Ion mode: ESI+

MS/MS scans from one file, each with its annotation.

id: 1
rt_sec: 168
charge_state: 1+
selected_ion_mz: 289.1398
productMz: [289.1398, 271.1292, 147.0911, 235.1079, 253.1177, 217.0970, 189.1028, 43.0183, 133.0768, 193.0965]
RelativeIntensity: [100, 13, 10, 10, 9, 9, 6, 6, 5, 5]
ann: ["precursor", "C12H19N2O5+", "C9H11N2+", "C12H15N2O3+", "C12H17N2O4+", "C12H13N2O2+", "C11H13N2O+", "C2H3O+", "C8H9N2+", "C10H13N2O2+"]
Call: Ion C12H21N2O6+, likely [M+H]+ of C12H20N2O6; structure open. (p = 0.91).
Possible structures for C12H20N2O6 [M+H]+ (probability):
  4-[6-(2,3,4-trihydroxybutyl)pyrazin-2-yl]butane-1,2,3-triol, OCC(O)C(O)Cc1cncc(CC(O)C(O)CO)n1, p=15%
  4-[5-(2,3,4-trihydroxybutyl)pyrazin-2-yl]butane-1,2,3-triol, OCC(O)C(O)Cc1cnc(CC(O)C(O)CO)cn1 (in silico), p=8%
  OCC(O)CC(O)c1cnc(CC(O)C(O)CO)cn1, p=5%
  1-[5-(3,4-dihydroxybutyl)pyrazin-2-yl]butane-1,2,3,4-tetrol, OCC(O)CCc1cnc(C(O)C(O)C(O)CO)cn1, p=4%
  something else, p=68%

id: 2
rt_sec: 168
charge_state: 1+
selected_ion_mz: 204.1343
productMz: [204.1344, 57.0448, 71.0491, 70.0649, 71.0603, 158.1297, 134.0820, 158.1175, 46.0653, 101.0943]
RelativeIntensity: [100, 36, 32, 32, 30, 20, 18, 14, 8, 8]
ann: ["precursor", "C2H5N2+", "C4H7O+", "C4H8N+", "C3H7N2+", "C7H16N3O+", "C5H12NO3+", null, "C2H8N+", null]
Call: Ion C8H18N3O3+, likely [M+H]+ of C8H17N3O3; structure open. (p = 0.92).
Possible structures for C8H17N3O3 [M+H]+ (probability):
  CN=C(NC)NCCCC(O)C(=O)O (in silico), p=20%
  something else, p=80%

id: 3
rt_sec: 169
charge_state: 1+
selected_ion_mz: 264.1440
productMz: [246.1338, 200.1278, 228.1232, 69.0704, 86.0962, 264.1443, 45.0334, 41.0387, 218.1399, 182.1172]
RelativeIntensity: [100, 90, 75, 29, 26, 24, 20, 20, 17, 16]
ann: ["C11H20NO5+", "C10H18NO3+", "C11H18NO4+", "C5H9+", "C5H12N+", "precursor", "C2H5O+", "C3H5+", null, "C10H16NO2+"]
Call: Ion C11H22NO6+, likely [M+H]+ of C11H21NO6; structure open. Likely class: Carboxylic acids and derivatives. (p = 0.99).
Possible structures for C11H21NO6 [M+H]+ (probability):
  CCC(C)C(NC(=O)C(O)C(O)C(C)O)C(=O)O (in silico), p=13%
  CC(C)CC(NCC(=O)C(O)C(O)CO)C(=O)O, p=6%
  CCC(C)C(NCC(=O)C(O)C(O)CO)C(=O)O, p=4%
  CC(C)CC(NC(C=O)C(O)C(O)CO)C(=O)O (in silico), p=4%
  something else, p=73%

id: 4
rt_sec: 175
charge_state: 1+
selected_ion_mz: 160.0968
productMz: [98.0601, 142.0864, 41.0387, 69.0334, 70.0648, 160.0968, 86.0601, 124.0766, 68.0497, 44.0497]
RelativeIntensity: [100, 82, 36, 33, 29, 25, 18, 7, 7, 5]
ann: ["C5H8NO+", "C7H12NO2+", "C3H5+", "C4H5O+", "C4H8N+", "precursor", "C4H8NO+", "C7H10NO+", "C4H6N+", "C2H6N+"]
Call: Ion C7H14NO3+, likely [M+H]+ of C7H13NO3; structure open. Likely class: Pyrrolidines. (p = 0.99).
Possible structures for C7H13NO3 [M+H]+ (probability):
  1-(2,3-dihydroxypropyl)pyrrolidin-2-one, O=C1CCCN1CC(O)CO (in silico), p=21%
  something else, p=79%

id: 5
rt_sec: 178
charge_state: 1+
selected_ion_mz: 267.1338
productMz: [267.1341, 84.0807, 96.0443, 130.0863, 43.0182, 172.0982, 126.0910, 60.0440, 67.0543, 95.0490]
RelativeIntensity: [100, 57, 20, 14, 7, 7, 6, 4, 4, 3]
ann: ["precursor", "C5H10N+", "C5H6NO+", "C6H12NO2+", "C2H3O+", null, "C7H12NO+", "C2H6NO+", "C5H7+", "C6H7O+"]
Call: Ion formula C13H19N2O4+; adduct and structure open. (p = 0.96).
Possible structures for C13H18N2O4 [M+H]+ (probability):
  CC(=O)NC(CCCCn1ccc(=O)cc1)C(=O)O (in silico), p=12%
  CC(=O)NC(CCCC[n+]1cccc(O)c1)C(=O)[O-] (in silico), p=3%
  something else, p=85%

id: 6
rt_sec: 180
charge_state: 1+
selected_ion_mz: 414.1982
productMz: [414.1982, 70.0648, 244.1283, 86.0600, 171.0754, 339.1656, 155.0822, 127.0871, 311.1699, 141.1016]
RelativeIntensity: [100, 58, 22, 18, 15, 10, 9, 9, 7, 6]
ann: ["precursor", "C4H8N+", "C10H18N3O4+", "C4H8NO+", null, "C15H23N4O5+", "C7H11N2O2+", "C6H11N2O+", null, "C7H13N2O+"]
Call: Ion C17H28N5O7+, likely [M+H]+ of C17H27N5O7; structure open. Likely class: Polypeptides. (p = 0.94).
Possible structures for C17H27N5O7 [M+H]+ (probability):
  CC(NC(=O)C1CCCN1C(=O)CNC(=O)C1CC(O)CN1)C(=O)NCC(=O)O (in silico), p=17%
  something else, p=83%

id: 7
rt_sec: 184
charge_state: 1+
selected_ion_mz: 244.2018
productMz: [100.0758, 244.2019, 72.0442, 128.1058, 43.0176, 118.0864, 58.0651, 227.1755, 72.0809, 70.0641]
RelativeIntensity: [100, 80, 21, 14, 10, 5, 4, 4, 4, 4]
ann: ["C5H10NO+", "precursor", "C3H6NO+", null, "C2H3O+", "C5H12NO2+", "C3H8N+", "C12H23N2O2+", "C4H10N+", null]
Call: Ion C12H26N3O2+, likely [M+H]+ of C12H25N3O2; structure open. (p = 0.79)

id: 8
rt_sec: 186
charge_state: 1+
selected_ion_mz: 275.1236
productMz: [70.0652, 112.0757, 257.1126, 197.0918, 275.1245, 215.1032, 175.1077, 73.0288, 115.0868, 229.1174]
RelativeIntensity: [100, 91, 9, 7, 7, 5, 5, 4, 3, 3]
ann: ["C4H8N+", "C6H10NO+", "C11H17N2O5+", "C9H13N2O3+", "precursor", "C9H15N2O4+", "C7H15N2O3+", null, "C5H11N2O+", "C10H17N2O4+"]
Call: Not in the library, but it fragments like 2,5-Bis(acetylamino)pentanoic acid (CC(=O)NCCCC(NC(C)=O)C(=O)O) offset by +58.0055 = +C2H2O2. Ion C11H19N2O6+, neutral C11H18N2O6. The formula is firmer than the structure.

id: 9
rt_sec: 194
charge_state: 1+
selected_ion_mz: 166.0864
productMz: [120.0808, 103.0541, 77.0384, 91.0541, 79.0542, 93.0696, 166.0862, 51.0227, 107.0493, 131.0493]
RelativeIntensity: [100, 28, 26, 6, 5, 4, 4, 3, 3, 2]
ann: ["C8H10N+ phenylalanine immonium", "C8H7+", "C6H5+ phenyl", "C7H7+ benzyl/tropylium", "C6H7+ (piece *c1ccccc1)", "C7H9+ (piece *Cc1ccccc1)", "precursor", null, null, null]
Call: C9H11NO2, seen as [M+H]+; assigned to Phenylalanine, NC(Cc1ccccc1)C(=O)O. Likely class: Carboxylic acids and derivatives. (p = 0.94).
Possible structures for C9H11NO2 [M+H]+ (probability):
  Phenylalanine, NC(Cc1ccccc1)C(=O)O, p=94%
  something else, p=6%

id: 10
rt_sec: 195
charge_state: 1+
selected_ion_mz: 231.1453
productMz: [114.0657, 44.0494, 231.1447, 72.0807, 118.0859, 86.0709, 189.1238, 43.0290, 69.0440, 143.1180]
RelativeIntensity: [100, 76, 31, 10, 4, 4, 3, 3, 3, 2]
ann: ["C4H8N3O+", "C2H6N+", "precursor", "C4H10N+", "C5H12NO2+", null, null, null, null, null]
Call: Ion C9H19N4O3+, likely [M+H]+ of C9H18N4O3; structure open. (p = 0.92).
Possible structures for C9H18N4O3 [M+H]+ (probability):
  CC(C)C(NC(=O)CN(C)C(=N)N)C(=O)O, p=36%
  CC(NC(=N)N)C(=O)NC(C(=O)O)C(C)C (in silico), p=10%
  something else, p=54%

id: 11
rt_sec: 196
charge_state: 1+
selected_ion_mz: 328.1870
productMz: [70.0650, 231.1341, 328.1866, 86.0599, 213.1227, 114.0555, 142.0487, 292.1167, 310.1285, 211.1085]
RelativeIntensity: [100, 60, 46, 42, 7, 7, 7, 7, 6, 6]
ann: ["C4H8N+", "C10H19N2O4+", "precursor", "C4H8NO+", "C10H17N2O3+", "C5H8NO2+", null, null, null, "C10H15N2O3+"]
Call: Ion C15H26N3O5+, likely [M+H]+ of C15H25N3O5; structure open. Likely class: Carboxylic acids and derivatives. (p = 0.96).
Possible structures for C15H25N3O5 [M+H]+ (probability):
  CC(C)C(NC(=O)C1CC(O)CN1C(=O)C1CCCN1)C(=O)O (in silico), p=20%
  something else, p=80%

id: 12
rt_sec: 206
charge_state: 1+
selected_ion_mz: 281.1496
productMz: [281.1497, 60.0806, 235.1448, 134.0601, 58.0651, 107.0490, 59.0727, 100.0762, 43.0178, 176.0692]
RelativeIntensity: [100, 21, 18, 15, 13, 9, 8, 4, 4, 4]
ann: ["precursor", "C3H10N+", "C13H19N2O2+", "C8H8NO+", "C3H8N+", "C7H7O+", null, "C5H10NO+", "C2H3O+", null]
Call: Ion formula probably C14H21N2O4+. (p = 0.78).
Possible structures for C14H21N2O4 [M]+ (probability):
  C[N+](C)(C)CC(=O)NC(Cc1ccc(O)cc1)C(=O)O, p=12%
  something else, p=88%
